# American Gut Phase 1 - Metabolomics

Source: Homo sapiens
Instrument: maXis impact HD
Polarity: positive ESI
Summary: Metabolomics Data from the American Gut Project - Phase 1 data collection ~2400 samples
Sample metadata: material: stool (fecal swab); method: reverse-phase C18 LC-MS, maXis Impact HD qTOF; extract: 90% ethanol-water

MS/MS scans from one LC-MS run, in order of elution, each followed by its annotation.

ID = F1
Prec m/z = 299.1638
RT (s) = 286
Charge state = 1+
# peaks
(79.0545, 2) <C6H7+>
(107.0487, 55) <C7H7O+>
(121.0648, 6) <C8H9O+>
(133.0649, 100) <C9H9O+>
(134.0688, 7)
(145.0653, 5) <C10H9O+>
(147.0807, 46) <C10H11O+>
(148.0841, 4)
(161.0964, 13) <C11H13O+>
(173.0962, 26) <C12H13O+>
(174.0973, 3)
(187.1118, 49) <C13H15O+>
(188.1153, 3)
(199.0753, 3)
(205.1239, 6)
(281.1537, 71) <C19H21O2+>
(282.1557, 18)
(299.1649, 24) <precursor>
-> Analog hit: Enterodiol | OCC(Cc1cccc(O)c1)C(CO)Cc1cccc(O)c1 | [M+H-H2O]+ | delta +14.0157 | +CH2. 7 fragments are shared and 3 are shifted. That gives C19H23O3+. Likely change: one more CH2 (methylated form or homolog). The scaffold is a hypothesis.

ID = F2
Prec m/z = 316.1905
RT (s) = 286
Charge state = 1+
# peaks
(79.0534, 4)
(107.0494, 42) <C7H7O+>
(108.0583, 3)
(117.0690, 3)
(121.0647, 7) <C8H9O+>
(133.0648, 69) <C9H9O+>
(134.0685, 8)
(145.0641, 5) <C10H9O+>
(147.0806, 34) <C10H11O+>
(148.0834, 3)
(149.0596, 4) <C9H9O2+>
(161.0959, 13) <C11H13O+>
(173.0960, 19) <C12H13O+>
(174.1035, 4)
(187.1129, 21)
(199.0567, 3)
(200.0715, 3)
(249.0824, 3)
(281.1535, 67) <C19H21O2+>
(282.1563, 13)
(299.1637, 100) <C19H23O3+>
(300.1664, 16)
-> Ion formula C19H26NO3+; adduct and structure open. Estimated probability 1.00.

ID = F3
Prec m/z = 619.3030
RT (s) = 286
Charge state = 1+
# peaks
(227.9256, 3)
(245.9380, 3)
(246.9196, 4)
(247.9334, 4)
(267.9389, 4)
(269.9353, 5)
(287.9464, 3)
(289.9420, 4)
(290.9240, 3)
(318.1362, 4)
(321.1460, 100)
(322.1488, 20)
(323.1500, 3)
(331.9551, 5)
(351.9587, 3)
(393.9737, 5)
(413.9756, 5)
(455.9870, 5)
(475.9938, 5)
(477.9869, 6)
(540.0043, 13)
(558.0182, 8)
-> Likely formula C19H22O3 ([2M+Na]+, ion C38H44NaO6+). This ion alone may not settle the call. Estimated probability 0.92.
